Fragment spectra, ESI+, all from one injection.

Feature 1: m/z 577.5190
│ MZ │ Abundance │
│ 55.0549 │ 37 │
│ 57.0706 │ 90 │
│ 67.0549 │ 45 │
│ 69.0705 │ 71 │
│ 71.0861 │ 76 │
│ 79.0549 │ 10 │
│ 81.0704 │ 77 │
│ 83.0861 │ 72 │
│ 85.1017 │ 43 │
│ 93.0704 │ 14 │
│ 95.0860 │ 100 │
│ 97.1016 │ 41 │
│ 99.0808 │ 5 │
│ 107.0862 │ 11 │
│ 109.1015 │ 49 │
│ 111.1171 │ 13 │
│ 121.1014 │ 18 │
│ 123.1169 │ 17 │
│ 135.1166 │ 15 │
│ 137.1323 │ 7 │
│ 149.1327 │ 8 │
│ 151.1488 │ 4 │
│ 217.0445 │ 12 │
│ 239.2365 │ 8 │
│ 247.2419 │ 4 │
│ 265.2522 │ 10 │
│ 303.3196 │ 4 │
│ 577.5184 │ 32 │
The ion is C37H69O4+. Class: Glycerolipids. Eluted at 879 s.
Peak assignments: 577.5184: C37H69O4+ (precursor); 149.1327: C11H17+; 137.1323: C10H17+; 135.1166: C10H15+; 123.1169: C9H15+; 121.1014: C9H13+; 111.1171: C8H15+; 109.1015: C8H13+; 107.0862: C8H11+; 99.0808: C6H11O+; 97.1016: C7H13+; 95.0860: C7H11+; 93.0704: C7H9+; 85.1017: C6H13+; 83.0861: C6H11+; 81.0704: C6H9+; 79.0549: C6H7+; 71.0861: C5H11+; 69.0705: C5H9+; 67.0549: C5H7+; 57.0706: C4H9+; 55.0549: C4H7+

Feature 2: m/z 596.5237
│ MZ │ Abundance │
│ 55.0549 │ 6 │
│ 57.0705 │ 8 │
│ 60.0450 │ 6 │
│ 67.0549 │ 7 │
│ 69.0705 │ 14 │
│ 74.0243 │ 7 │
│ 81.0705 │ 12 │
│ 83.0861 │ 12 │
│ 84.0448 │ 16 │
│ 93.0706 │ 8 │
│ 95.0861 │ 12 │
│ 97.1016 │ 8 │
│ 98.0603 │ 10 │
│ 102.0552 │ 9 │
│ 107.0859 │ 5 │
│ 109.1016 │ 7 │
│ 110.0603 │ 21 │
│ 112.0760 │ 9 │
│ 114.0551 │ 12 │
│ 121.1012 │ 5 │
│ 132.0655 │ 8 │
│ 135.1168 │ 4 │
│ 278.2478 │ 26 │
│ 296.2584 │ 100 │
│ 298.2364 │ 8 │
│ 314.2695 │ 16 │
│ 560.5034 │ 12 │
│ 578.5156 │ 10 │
Ion formula probably C36H70NO5+. Eluted at 887 s.
Peak assignments: 578.5156: C36H68NO4+; 314.2695: C18H36NO3+; 296.2584: C18H34NO2+; 278.2478: C18H32NO+; 135.1168: C10H15+; 132.0655: C5H10NO3+; 121.1012: C9H13+; 114.0551: C5H8NO2+; 112.0760: C6H10NO+; 110.0603: C6H8NO+; 109.1016: C8H13+; 107.0859: C8H11+; 102.0552: C4H8NO2+; 98.0603: C5H8NO+; 97.1016: C7H13+; 95.0861: C7H11+; 93.0706: C7H9+; 84.0448: C4H6NO+; 83.0861: C6H11+; 81.0705: C6H9+; 74.0243: C2H4NO2+; 69.0705: C5H9+; 67.0549: C5H7+; 60.0450: C2H6NO+; 57.0705: C4H9+; 55.0549: C4H7+

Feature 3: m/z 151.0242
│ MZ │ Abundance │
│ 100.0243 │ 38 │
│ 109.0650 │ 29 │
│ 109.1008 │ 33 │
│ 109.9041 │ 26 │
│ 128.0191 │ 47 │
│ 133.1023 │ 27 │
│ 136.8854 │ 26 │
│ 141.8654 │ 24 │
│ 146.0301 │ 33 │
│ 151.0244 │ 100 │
Not annotated. Eluted at 937 s.

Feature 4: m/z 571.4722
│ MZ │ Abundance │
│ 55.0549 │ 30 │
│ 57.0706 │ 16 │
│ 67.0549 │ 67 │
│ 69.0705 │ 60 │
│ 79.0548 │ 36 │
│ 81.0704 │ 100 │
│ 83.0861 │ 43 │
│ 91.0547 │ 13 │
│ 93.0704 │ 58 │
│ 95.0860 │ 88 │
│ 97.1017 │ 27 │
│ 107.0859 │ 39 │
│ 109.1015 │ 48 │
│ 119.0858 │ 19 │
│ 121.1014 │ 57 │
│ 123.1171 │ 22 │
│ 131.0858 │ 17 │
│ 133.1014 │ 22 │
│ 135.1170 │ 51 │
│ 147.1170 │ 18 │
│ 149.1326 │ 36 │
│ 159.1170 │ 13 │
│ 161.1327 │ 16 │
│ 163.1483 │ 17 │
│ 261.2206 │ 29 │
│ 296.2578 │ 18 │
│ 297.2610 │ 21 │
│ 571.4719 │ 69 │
The ion is C37H63O4+. Class: Glycerolipids. Eluted at 883 s.
Peak assignments: 571.4719: C37H63O4+ (precursor); 163.1483: C12H19+; 161.1327: C12H17+; 159.1170: C12H15+; 149.1326: C11H17+; 147.1170: C11H15+; 135.1170: C10H15+; 133.1014: C10H13+; 131.0858: C10H11+; 123.1171: C9H15+; 121.1014: C9H13+; 119.0858: C9H11+; 109.1015: C8H13+; 107.0859: C8H11+; 97.1017: C7H13+; 95.0860: C7H11+; 93.0704: C7H9+; 91.0547: C7H7+; 83.0861: C6H11+; 81.0704: C6H9+; 79.0548: C6H7+; 69.0705: C5H9+; 67.0549: C5H7+; 57.0706: C4H9+; 55.0549: C4H7+

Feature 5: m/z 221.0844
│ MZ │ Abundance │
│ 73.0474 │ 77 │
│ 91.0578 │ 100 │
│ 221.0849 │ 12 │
No confident match or formula. Eluted at 959 s.

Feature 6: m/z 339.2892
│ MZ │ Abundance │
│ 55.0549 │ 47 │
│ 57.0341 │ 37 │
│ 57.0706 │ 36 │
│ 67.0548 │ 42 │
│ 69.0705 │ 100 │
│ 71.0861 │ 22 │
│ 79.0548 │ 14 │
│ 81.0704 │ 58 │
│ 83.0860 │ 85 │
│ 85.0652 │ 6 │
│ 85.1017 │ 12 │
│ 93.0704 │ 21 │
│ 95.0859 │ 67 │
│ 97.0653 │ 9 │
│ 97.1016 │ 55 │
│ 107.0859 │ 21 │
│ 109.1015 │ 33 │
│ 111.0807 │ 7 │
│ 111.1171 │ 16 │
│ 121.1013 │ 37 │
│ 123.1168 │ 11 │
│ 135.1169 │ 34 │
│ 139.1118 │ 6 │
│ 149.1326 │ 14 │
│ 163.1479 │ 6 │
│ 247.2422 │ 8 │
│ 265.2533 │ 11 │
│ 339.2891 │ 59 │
Ion C21H39O3+, likely [M+H-H2O]+ of C21H40O4; structure open. Class: Glycerolipids. Eluted at 885 s.
Peak assignments: 339.2891: C21H39O3+ (precursor); 265.2533: C18H33O+; 247.2422: C18H31+; 163.1479: C12H19+; 149.1326: C11H17+; 139.1118: C9H15O+; 135.1169: C10H15+; 123.1168: C9H15+; 121.1013: C9H13+; 111.1171: C8H15+; 111.0807: C7H11O+; 109.1015: C8H13+; 107.0859: C8H11+; 97.1016: C7H13+; 97.0653: C6H9O+; 95.0859: C7H11+; 93.0704: C7H9+; 85.1017: C6H13+; 85.0652: C5H9O+; 83.0860: C6H11+; 81.0704: C6H9+; 79.0548: C6H7+; 71.0861: C5H11+; 69.0705: C5H9+; 67.0548: C5H7+; 57.0706: C4H9+; 57.0341: C3H5O+; 55.0549: C4H7+

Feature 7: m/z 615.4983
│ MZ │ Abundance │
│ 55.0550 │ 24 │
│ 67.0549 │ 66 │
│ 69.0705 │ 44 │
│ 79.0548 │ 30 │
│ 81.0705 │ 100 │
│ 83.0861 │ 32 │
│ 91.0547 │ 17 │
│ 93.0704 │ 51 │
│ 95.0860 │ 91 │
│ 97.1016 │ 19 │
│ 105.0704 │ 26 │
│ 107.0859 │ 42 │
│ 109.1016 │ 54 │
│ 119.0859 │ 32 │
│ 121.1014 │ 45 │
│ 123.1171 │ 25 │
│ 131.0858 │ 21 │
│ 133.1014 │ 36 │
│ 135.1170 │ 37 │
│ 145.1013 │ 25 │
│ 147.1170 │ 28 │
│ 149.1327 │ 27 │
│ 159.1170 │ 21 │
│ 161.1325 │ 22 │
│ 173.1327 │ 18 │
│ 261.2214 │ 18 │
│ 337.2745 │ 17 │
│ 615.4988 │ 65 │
Ion C39H67O5+, likely [M+H]+ of C39H66O5; structure open. Class: Glycerolipids. Eluted at 901 s.
Peak assignments: 615.4988: C39H67O5+ (precursor); 337.2745: C21H37O3+; 261.2214: C18H29O+; 173.1327: C13H17+; 161.1325: C12H17+; 159.1170: C12H15+; 149.1327: C11H17+; 147.1170: C11H15+; 145.1013: C11H13+; 135.1170: C10H15+; 133.1014: C10H13+; 131.0858: C10H11+; 123.1171: C9H15+; 121.1014: C9H13+; 119.0859: C9H11+; 109.1016: C8H13+; 107.0859: C8H11+; 105.0704: C8H9+; 97.1016: C7H13+; 95.0860: C7H11+; 93.0704: C7H9+; 91.0547: C7H7+; 83.0861: C6H11+; 81.0705: C6H9+; 79.0548: C6H7+; 69.0705: C5H9+; 67.0549: C5H7+; 55.0550: C4H7+

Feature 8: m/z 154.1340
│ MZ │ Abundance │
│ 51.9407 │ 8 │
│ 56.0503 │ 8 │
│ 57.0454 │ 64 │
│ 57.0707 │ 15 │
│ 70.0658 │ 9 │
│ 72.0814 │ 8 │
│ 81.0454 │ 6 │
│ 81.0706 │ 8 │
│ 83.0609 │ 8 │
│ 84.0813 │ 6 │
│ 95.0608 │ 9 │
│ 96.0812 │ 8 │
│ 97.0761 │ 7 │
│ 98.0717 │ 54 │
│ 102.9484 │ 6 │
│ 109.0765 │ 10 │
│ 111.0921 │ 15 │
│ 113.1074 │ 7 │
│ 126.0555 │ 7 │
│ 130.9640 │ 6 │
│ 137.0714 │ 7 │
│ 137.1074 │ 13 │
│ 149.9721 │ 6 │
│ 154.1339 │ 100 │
The ion is C8H16N3+. Eluted at 982 s.
Peak assignments: 154.1339: C8H16N3+ (precursor); 137.1074: C8H13N2+; 113.1074: C6H13N2+; 111.0921: C6H11N2+; 109.0765: C6H9N2+; 98.0717: C4H8N3+; 97.0761: C5H9N2+; 96.0812: C6H10N+; 95.0608: C5H7N2+; 84.0813: C5H10N+; 83.0609: C4H7N2+; 81.0706: C6H9+; 81.0454: C4H5N2+; 72.0814: C4H10N+; 70.0658: C4H8N+; 57.0707: C4H9+; 57.0454: C2H5N2+; 56.0503: C3H6N+

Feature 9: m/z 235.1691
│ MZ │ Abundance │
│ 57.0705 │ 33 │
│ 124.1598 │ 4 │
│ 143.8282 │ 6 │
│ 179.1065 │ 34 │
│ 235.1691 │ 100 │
Ion C15H23O2+, likely [M+H]+ of C15H22O2; structure open. Eluted at 960 s.
Structure candidates for C15H22O2 [M+H]+, most likely first: 3,5-Ditert-butyl-4-hydroxybenzaldehyde, CC(C)(C)c1cc(C=O)cc(C(C)(C)C)c1O: 44%; 3,5-Di-tert-butylsalicylaldehyde, CC(C)(C)c1cc(C=O)c(O)c(C(C)(C)C)c1: 10%; 2-methylpropyl 4-tert-butylbenzoate, CC(C)COC(=O)c1ccc(C(C)(C)C)cc1: 3%; none of these: 43%
Peak assignments: 235.1691: C15H23O2+ (precursor); 179.1065: C11H15O2+; 57.0705: C4H9+

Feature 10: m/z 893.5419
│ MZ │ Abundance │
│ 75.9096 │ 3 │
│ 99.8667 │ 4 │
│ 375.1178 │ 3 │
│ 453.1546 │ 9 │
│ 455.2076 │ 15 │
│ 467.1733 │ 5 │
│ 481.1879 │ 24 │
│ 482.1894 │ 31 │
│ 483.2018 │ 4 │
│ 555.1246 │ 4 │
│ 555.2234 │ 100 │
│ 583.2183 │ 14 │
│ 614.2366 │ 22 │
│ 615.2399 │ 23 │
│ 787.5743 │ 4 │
Not annotated. Eluted at 893 s.

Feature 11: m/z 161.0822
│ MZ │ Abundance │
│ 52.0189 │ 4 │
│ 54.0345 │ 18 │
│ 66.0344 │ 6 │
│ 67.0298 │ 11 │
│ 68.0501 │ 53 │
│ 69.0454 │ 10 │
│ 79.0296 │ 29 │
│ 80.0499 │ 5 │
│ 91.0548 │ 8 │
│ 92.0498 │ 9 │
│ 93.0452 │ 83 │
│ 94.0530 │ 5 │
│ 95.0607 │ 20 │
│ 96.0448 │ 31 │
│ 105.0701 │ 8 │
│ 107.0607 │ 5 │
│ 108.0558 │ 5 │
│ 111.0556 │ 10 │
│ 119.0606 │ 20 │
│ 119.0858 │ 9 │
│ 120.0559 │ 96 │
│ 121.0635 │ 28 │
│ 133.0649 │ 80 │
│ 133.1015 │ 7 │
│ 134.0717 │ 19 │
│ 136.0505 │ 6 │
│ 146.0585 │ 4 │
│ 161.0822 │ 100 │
The ion is C8H9N4+. Eluted at 968 s.
Peak assignments: 161.0822: C8H9N4+ (precursor); 134.0717: C7H8N3+; 121.0635: C6H7N3+•; 120.0559: C6H6N3+; 119.0606: C7H7N2+; 108.0558: C5H6N3+; 107.0607: C6H7N2+; 95.0607: C5H7N2+; 93.0452: C5H5N2+; 92.0498: C6H6N+; 80.0499: C5H6N+; 79.0296: C4H3N2+; 69.0454: C3H5N2+; 68.0501: C4H6N+; 67.0298: C3H3N2+; 66.0344: C4H4N+; 54.0345: C3H4N+; 52.0189: C3H2N+

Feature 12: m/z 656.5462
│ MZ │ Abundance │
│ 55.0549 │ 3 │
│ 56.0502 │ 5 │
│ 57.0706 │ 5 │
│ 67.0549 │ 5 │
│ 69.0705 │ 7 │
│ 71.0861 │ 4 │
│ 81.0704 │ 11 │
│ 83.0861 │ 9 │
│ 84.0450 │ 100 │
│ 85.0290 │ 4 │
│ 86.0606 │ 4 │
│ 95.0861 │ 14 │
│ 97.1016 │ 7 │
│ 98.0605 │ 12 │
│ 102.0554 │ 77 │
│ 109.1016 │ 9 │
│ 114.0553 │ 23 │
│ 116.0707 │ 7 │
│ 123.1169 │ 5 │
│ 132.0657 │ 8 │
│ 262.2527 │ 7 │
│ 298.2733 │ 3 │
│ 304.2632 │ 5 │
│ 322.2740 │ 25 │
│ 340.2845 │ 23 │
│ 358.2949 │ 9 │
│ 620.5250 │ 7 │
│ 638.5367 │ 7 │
Ion C38H74NO7+, likely [M+H]+ of C38H73NO7; structure open. Eluted at 892 s.
Peak assignments: 638.5367: C38H72NO6+; 620.5250: C38H70NO5+; 340.2845: C20H38NO3+; 322.2740: C20H36NO2+; 262.2527: C18H32N+; 132.0657: C5H10NO3+; 123.1169: C9H15+; 116.0707: C5H10NO2+; 114.0553: C5H8NO2+; 109.1016: C8H13+; 102.0554: C4H8NO2+; 98.0605: C5H8NO+; 97.1016: C7H13+; 95.0861: C7H11+; 86.0606: C4H8NO+; 85.0290: C4H5O2+; 84.0450: C4H6NO+; 83.0861: C6H11+; 81.0704: C6H9+; 71.0861: C5H11+; 69.0705: C5H9+; 67.0549: C5H7+; 57.0706: C4H9+; 56.0502: C3H6N+

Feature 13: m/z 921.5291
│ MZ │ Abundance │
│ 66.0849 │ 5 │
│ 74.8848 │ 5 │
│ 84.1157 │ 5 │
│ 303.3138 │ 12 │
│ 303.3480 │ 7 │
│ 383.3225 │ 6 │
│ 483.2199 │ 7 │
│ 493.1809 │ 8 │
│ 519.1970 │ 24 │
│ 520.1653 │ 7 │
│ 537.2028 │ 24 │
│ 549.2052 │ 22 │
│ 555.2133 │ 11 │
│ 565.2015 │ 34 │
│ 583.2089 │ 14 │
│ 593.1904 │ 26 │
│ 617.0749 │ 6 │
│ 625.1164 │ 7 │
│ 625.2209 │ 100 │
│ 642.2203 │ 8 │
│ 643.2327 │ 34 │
Not annotated. Eluted at 896 s.

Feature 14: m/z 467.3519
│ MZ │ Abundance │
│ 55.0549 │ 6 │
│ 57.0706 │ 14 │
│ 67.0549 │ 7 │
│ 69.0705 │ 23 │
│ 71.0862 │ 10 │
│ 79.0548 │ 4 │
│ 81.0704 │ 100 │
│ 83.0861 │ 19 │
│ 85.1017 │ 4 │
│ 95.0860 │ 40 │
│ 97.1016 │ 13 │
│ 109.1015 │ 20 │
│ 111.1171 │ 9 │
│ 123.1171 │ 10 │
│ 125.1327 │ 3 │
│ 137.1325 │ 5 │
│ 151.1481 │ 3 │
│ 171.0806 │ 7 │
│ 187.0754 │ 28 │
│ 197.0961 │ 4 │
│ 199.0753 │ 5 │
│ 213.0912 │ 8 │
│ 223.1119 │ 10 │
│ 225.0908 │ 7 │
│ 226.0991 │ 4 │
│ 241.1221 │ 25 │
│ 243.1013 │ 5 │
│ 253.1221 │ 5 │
The ion is C31H47O3+. Class: Prenol lipids. Eluted at 878 s.
Peak assignments: 253.1221: C17H17O2+; 243.1013: C15H15O3+; 241.1221: C16H17O2+; 225.0908: C15H13O2+; 223.1119: C16H15O+; 213.0912: C14H13O2+; 199.0753: C13H11O2+; 197.0961: C14H13O+; 187.0754: C12H11O2+; 171.0806: C12H11O+; 137.1325: C10H17+; 123.1171: C9H15+; 111.1171: C8H15+; 109.1015: C8H13+; 97.1016: C7H13+; 95.0860: C7H11+; 85.1017: C6H13+; 83.0861: C6H11+; 81.0704: C6H9+; 79.0548: C6H7+; 71.0862: C5H11+; 69.0705: C5H9+; 67.0549: C5H7+; 57.0706: C4H9+; 55.0549: C4H7+

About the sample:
Organism or sample type: Phormidium molle SAG 26.99
Acquired on: Q Exactive HF
Extract: methanol-water (4:1)
Method: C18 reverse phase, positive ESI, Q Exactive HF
Material: cell pellet
Data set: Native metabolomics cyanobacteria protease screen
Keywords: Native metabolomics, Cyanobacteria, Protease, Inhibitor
